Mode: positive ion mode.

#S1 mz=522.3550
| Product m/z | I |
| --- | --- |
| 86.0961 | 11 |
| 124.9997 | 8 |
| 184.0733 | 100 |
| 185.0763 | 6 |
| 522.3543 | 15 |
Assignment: Composition C26H53NO7P+; not identified further. Likely class: Glycerophospholipids. It comes off at 12.8 min.
Peak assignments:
  m/z 522.3543 C26H53NO7P+ (precursor)
  m/z 124.9997 C2H6O4P+
  m/z 86.0961 C5H12N+

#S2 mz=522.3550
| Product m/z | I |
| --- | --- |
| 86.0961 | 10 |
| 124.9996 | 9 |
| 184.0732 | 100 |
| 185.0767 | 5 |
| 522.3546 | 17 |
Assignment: Level 3: LPC 18:1 | C26H52NO7P | [M+H]+. The chain is known only by its carbons and double bonds. It comes off at 12.8 min.
Peak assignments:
  m/z 522.3546 C26H53NO7P+ (precursor)
  m/z 124.9996 C2H6O4P+
  m/z 86.0961 C5H12N+

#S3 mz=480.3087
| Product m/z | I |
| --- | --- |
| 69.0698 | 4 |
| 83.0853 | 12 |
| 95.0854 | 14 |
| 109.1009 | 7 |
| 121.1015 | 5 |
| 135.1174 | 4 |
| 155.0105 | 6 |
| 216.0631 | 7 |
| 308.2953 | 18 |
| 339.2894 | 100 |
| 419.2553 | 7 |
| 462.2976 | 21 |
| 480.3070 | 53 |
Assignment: LPE 18:1, C23H46NO7P, [M+H]+; lysophosphatidylethanolamine by its class-specific fragments. It comes off at 13.0 min.
Peak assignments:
  m/z 480.3070 C23H47NO7P+ (precursor)
  m/z 462.2976 C23H45NO6P+
  m/z 419.2553 C21H40O6P+
  m/z 339.2894 C21H39O3+
  m/z 308.2953 C20H38NO+
  m/z 216.0631 C5H15NO6P+
  m/z 155.0105 C3H8O5P+
  m/z 121.1015 C9H13+
  m/z 109.1009 C8H13+
  m/z 95.0854 C7H11+
  m/z 83.0853 C6H11+
  m/z 69.0698 C5H9+

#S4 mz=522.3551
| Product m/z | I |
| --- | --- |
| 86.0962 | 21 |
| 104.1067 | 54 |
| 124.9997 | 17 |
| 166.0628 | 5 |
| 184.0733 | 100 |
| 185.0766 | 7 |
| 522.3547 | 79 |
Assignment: Lipid: LPC 18:1 (C26H52NO7P, [M+H]+). It comes off at 13.0 min.
Peak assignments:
  m/z 522.3547 C26H53NO7P+ (precursor)
  m/z 166.0628 C5H13NO3P+
  m/z 124.9997 C2H6O4P+
  m/z 104.1067 C5H14NO+
  m/z 86.0962 C5H12N+

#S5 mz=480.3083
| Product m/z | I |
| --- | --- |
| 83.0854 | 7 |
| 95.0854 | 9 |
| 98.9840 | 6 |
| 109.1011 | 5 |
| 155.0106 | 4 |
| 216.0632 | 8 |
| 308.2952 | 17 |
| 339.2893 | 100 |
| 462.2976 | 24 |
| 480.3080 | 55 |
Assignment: Fragments are those of a lysophosphatidylethanolamine. Mass fits LPE 18:1, C23H46NO7P, as [M+H]+. It comes off at 13.0 min.
Peak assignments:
  m/z 480.3080 C23H47NO7P+ (precursor)
  m/z 462.2976 C23H45NO6P+
  m/z 339.2893 C21H39O3+
  m/z 308.2952 C20H38NO+
  m/z 216.0632 C5H15NO6P+
  m/z 109.1011 C8H13+
  m/z 98.9840 H4O4P+
  m/z 95.0854 C7H11+
  m/z 83.0854 C6H11+

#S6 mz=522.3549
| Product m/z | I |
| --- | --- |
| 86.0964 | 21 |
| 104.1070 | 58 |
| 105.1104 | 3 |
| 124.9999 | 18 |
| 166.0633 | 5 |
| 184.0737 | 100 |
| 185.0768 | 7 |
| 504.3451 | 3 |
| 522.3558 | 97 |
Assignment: [M+H]+ of LPC 18:1, C26H52NO7P (rule-based lipid annotation). It comes off at 13.1 min.
Peak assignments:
  m/z 522.3558 C26H53NO7P+ (precursor)
  m/z 166.0633 C5H13NO3P+
  m/z 124.9999 C2H6O4P+
  m/z 104.1070 C5H14NO+
  m/z 86.0964 C5H12N+

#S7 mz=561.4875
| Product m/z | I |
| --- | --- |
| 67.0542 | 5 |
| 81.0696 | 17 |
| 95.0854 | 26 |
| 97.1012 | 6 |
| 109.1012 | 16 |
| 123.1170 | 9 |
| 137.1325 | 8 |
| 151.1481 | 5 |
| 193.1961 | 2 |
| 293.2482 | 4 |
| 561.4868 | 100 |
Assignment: Composition C36H65O4+; not identified further. It comes off at 13.2 min.
Peak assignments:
  m/z 561.4868 C36H65O4+ (precursor)
  m/z 293.2482 C19H33O2+
  m/z 151.1481 C11H19+
  m/z 137.1325 C10H17+
  m/z 123.1170 C9H15+
  m/z 109.1012 C8H13+
  m/z 97.1012 C7H13+
  m/z 95.0854 C7H11+
  m/z 81.0696 C6H9+
  m/z 67.0542 C5H7+

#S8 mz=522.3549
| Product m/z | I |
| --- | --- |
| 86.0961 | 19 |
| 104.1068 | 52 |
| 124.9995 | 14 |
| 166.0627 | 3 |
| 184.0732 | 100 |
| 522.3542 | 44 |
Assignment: Fragments are those of a lysophosphatidylcholine. Mass fits LPC 18:1, C26H52NO7P, as [M+H]+. It comes off at 13.3 min.
Peak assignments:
  m/z 522.3542 C26H53NO7P+ (precursor)
  m/z 124.9995 C2H6O4P+
  m/z 104.1068 C5H14NO+
  m/z 86.0961 C5H12N+

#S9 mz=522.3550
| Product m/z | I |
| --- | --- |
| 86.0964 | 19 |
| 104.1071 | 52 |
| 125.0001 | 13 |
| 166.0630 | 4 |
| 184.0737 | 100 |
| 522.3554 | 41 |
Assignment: [M+H]+ of LPC 18:1, C26H52NO7P (rule-based lipid annotation). It comes off at 13.3 min.
Peak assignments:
  m/z 522.3554 C26H53NO7P+ (precursor)
  m/z 125.0001 C2H6O4P+
  m/z 104.1071 C5H14NO+
  m/z 86.0964 C5H12N+

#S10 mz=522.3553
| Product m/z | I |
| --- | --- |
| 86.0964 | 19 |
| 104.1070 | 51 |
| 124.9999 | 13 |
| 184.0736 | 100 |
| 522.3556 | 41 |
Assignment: LPC 18:1, C26H52NO7P, [M+H]+; lysophosphatidylcholine by its class-specific fragments. It comes off at 13.3 min.
Peak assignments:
  m/z 522.3556 C26H53NO7P+ (precursor)
  m/z 124.9999 C2H6O4P+
  m/z 104.1070 C5H14NO+
  m/z 86.0964 C5H12N+

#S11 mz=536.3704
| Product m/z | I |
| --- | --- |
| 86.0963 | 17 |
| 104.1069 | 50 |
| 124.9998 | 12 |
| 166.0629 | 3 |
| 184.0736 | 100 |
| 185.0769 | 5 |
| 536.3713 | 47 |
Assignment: Fragments are those of a lysophosphatidylcholine. Mass fits LPC 19:1, C27H54NO7P, as [M+H]+. It comes off at 13.7 min.
Peak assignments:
  m/z 536.3713 C27H55NO7P+ (precursor)
  m/z 124.9998 C2H6O4P+
  m/z 104.1069 C5H14NO+
  m/z 86.0963 C5H12N+

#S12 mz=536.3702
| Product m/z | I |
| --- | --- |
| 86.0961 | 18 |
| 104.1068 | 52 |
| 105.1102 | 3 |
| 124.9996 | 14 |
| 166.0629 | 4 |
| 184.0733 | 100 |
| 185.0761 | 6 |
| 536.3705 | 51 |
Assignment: Fragments are those of a lysophosphatidylcholine. Mass fits LPC 19:1, C27H54NO7P, as [M+H]+. It comes off at 13.7 min.
Peak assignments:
  m/z 536.3705 C27H55NO7P+ (precursor)
  m/z 124.9996 C2H6O4P+
  m/z 104.1068 C5H14NO+
  m/z 86.0961 C5H12N+

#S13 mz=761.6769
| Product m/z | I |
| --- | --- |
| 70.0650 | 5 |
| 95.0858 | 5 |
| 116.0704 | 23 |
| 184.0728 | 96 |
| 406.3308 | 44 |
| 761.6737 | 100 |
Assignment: No confident match or formula. It comes off at 16.9 min.

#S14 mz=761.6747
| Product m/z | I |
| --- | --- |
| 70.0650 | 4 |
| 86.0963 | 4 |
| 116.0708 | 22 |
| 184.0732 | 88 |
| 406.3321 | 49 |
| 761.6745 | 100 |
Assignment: Unknown. It comes off at 16.9 min.

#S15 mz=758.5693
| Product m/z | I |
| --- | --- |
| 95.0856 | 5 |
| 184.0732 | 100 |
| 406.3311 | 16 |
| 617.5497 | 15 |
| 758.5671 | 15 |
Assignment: Composition C42H81NO8P+; not identified further. Likely class: Glycerophospholipids. It comes off at 17.0 min.
Peak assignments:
  m/z 758.5671 C42H81NO8P+ (precursor)
  m/z 617.5497 C40H73O4+
  m/z 406.3311 C25H44NO3+
  m/z 95.0856 C7H11+

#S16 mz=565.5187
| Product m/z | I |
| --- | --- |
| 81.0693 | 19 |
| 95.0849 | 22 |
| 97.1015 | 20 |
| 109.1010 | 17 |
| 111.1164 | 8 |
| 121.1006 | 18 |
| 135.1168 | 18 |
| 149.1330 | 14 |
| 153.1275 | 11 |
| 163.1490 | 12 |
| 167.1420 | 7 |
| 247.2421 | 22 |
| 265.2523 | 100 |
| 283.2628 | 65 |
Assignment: Composition C36H69O4+; not identified further. It comes off at 17.1 min.
Peak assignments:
  m/z 283.2628 C18H35O2+
  m/z 265.2523 C18H33O+
  m/z 247.2421 C18H31+
  m/z 163.1490 C12H19+
  m/z 153.1275 C10H17O+
  m/z 149.1330 C11H17+
  m/z 135.1168 C10H15+
  m/z 121.1006 C9H13+
  m/z 111.1164 C8H15+
  m/z 109.1010 C8H13+
  m/z 97.1015 C7H13+
  m/z 95.0849 C7H11+
  m/z 81.0693 C6H9+

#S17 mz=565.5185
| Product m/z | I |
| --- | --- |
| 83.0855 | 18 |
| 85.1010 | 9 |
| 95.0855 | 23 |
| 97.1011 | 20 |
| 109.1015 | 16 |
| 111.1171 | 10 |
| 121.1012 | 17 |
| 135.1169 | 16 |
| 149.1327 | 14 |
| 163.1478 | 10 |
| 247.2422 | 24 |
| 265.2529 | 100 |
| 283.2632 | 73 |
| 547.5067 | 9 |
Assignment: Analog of DG 36:2; mass difference -56.0262, -C3H4O. So [M+H]+ of C36H68O4. The scaffold is a hypothesis. It comes off at 17.1 min.
Peak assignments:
  m/z 547.5067 C36H67O3+
  m/z 283.2632 C18H35O2+
  m/z 265.2529 C18H33O+
  m/z 247.2422 C18H31+
  m/z 163.1478 C12H19+
  m/z 149.1327 C11H17+
  m/z 135.1169 C10H15+
  m/z 121.1012 C9H13+
  m/z 111.1171 C8H15+
  m/z 109.1015 C8H13+
  m/z 97.1011 C7H13+
  m/z 95.0855 C7H11+
  m/z 85.1010 C6H13+
  m/z 83.0855 C6H11+

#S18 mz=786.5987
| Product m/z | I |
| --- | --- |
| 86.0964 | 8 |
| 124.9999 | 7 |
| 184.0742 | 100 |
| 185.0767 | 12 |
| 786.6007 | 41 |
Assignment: [M+H]+ of PC 36:2, C44H84NO8P (rule-based lipid annotation). It comes off at 17.1 min.
Peak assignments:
  m/z 786.6007 C44H85NO8P+ (precursor)
  m/z 124.9999 C2H6O4P+
  m/z 86.0964 C5H12N+

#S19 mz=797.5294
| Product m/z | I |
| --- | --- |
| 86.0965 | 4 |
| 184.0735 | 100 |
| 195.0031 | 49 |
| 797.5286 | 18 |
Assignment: Unassigned. It comes off at 17.1 min.

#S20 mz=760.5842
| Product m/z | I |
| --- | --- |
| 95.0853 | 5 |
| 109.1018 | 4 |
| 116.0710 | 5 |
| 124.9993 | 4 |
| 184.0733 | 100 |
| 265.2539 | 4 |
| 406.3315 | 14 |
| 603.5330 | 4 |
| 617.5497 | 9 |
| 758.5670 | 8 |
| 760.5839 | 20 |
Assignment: Level 3: PC 34:1 | C42H82NO8P | [M+H]+. It comes off at 17.1 min.
Peak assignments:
  m/z 760.5839 C42H83NO8P+ (precursor)
  m/z 617.5497 C40H73O4+
  m/z 603.5330 C39H71O4+
  m/z 406.3315 C25H44NO3+
  m/z 116.0710 C5H10NO2+
  m/z 109.1018 C8H13+
  m/z 95.0853 C7H11+

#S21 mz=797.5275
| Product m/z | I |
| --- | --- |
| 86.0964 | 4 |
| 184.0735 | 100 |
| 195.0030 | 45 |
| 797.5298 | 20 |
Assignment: No annotation. It comes off at 17.1 min.

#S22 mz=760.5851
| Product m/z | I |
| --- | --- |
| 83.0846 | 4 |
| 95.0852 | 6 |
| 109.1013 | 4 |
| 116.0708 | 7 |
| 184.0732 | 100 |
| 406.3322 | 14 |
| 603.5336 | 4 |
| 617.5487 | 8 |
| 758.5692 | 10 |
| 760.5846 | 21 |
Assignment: phosphatidylcholine; PC 34:1; C42H82NO8P; [M+H]+. It comes off at 17.1 min.
Peak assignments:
  m/z 760.5846 C42H83NO8P+ (precursor)
  m/z 617.5487 C40H73O4+
  m/z 603.5336 C39H71O4+
  m/z 406.3322 C25H44NO3+
  m/z 116.0708 C5H10NO2+
  m/z 95.0852 C7H11+

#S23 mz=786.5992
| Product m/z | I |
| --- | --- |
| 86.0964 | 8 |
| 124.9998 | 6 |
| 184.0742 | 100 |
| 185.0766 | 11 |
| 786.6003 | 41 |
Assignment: Fragments are those of a phosphatidylcholine. Mass fits PC 36:2, C44H84NO8P, as [M+H]+. It comes off at 17.2 min.
Peak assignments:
  m/z 786.6003 C44H85NO8P+ (precursor)
  m/z 124.9998 C2H6O4P+
  m/z 86.0964 C5H12N+

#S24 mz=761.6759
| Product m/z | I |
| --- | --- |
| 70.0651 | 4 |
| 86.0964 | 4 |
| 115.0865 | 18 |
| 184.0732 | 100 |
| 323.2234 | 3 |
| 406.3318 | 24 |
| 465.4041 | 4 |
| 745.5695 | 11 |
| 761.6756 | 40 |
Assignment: No annotation. It comes off at 17.2 min.

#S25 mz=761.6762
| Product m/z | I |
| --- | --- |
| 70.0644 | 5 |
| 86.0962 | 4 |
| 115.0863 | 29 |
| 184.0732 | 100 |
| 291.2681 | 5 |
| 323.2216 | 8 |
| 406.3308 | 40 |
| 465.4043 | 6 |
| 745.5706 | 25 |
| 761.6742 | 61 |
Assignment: Not annotated. It comes off at 17.3 min.

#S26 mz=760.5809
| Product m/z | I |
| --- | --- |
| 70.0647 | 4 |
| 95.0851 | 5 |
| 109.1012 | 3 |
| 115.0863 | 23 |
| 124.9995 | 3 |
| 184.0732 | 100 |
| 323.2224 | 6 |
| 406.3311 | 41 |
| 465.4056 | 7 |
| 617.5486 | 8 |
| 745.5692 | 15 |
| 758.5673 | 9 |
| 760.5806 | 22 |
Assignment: Level 3: PC 34:1 | C42H82NO8P | [M+H]+. It comes off at 17.3 min.
Peak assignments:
  m/z 760.5806 C42H83NO8P+ (precursor)
  m/z 617.5486 C40H73O4+
  m/z 465.4056 C26H58O4P+
  m/z 406.3311 C25H44NO3+
  m/z 323.2224 C19H31O4+
  m/z 95.0851 C7H11+

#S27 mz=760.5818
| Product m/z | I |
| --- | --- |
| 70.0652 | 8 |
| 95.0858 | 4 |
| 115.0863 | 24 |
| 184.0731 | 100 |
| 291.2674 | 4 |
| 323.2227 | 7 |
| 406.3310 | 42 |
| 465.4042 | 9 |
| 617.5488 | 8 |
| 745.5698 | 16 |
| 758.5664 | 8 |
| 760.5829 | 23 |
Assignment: PC 34:1, C42H82NO8P, [M+H]+; phosphatidylcholine by its class-specific fragments. It comes off at 17.3 min.
Peak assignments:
  m/z 760.5829 C42H83NO8P+ (precursor)
  m/z 617.5488 C40H73O4+
  m/z 406.3310 C25H44NO3+
  m/z 323.2227 C19H31O4+
  m/z 95.0858 C7H11+
  m/z 70.0652 C4H8N+

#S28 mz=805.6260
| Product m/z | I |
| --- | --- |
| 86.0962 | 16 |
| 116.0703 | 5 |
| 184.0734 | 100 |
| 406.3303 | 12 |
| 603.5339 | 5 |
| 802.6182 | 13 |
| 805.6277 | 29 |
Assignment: Not annotated. It comes off at 17.3 min.

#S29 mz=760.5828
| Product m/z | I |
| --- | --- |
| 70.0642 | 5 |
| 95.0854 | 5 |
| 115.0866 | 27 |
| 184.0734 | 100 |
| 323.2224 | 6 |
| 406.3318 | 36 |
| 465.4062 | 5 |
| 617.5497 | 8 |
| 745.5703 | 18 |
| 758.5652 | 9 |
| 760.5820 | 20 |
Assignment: [M+H]+ of PC 34:1, C42H82NO8P (rule-based lipid annotation). It comes off at 17.4 min.
Peak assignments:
  m/z 760.5820 C42H83NO8P+ (precursor)
  m/z 617.5497 C40H73O4+
  m/z 465.4062 C26H58O4P+
  m/z 406.3318 C25H44NO3+
  m/z 323.2224 C19H31O4+
  m/z 95.0854 C7H11+
  m/z 70.0642 C4H8N+

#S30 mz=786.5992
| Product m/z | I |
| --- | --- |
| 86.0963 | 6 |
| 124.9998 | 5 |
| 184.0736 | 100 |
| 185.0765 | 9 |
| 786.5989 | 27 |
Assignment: phosphatidylcholine; PC 36:2; C44H84NO8P; [M+H]+. Sum composition; the individual chains are not resolved. It comes off at 17.4 min.
Peak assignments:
  m/z 786.5989 C44H85NO8P+ (precursor)
  m/z 124.9998 C2H6O4P+
  m/z 86.0963 C5H12N+

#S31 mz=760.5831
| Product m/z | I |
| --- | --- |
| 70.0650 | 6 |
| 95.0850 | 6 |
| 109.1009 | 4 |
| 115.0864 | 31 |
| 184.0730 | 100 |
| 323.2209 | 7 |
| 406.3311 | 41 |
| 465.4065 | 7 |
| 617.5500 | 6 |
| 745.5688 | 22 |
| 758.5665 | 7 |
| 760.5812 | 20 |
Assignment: Lipid: PC 34:1 (C42H82NO8P, [M+H]+). It comes off at 17.4 min.
Peak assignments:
  m/z 760.5812 C42H83NO8P+ (precursor)
  m/z 617.5500 C40H73O4+
  m/z 465.4065 C26H58O4P+
  m/z 406.3311 C25H44NO3+
  m/z 323.2209 C19H31O4+
  m/z 95.0850 C7H11+
  m/z 70.0650 C4H8N+

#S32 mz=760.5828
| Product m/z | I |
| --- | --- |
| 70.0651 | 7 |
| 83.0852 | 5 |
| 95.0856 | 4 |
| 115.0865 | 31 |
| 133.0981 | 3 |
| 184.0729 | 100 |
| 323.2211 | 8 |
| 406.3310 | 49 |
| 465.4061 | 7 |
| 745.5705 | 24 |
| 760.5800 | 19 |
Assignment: PC 34:1, C42H82NO8P, [M+H]+; phosphatidylcholine by its class-specific fragments. It comes off at 17.4 min.
Peak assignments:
  m/z 760.5800 C42H83NO8P+ (precursor)
  m/z 465.4061 C26H58O4P+
  m/z 406.3310 C25H44NO3+
  m/z 323.2211 C19H31O4+
  m/z 95.0856 C7H11+
  m/z 83.0852 C6H11+
  m/z 70.0651 C4H8N+

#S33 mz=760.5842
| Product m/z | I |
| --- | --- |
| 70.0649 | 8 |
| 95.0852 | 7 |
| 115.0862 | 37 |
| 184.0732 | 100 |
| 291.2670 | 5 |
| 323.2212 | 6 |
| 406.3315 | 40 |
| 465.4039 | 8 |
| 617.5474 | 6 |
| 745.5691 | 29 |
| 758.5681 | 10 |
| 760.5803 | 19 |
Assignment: Fragments are those of a phosphatidylcholine. Mass fits PC 34:1, C42H82NO8P, as [M+H]+. It comes off at 17.4 min.
Peak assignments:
  m/z 760.5803 C42H83NO8P+ (precursor)
  m/z 406.3315 C25H44NO3+
  m/z 323.2212 C19H31O4+
  m/z 95.0852 C7H11+
  m/z 70.0649 C4H8N+

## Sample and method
Source: Escherichia
Acquired on: impact II
Medium: agar
Strain: Cnat-2-31
Extract: Wet
Study: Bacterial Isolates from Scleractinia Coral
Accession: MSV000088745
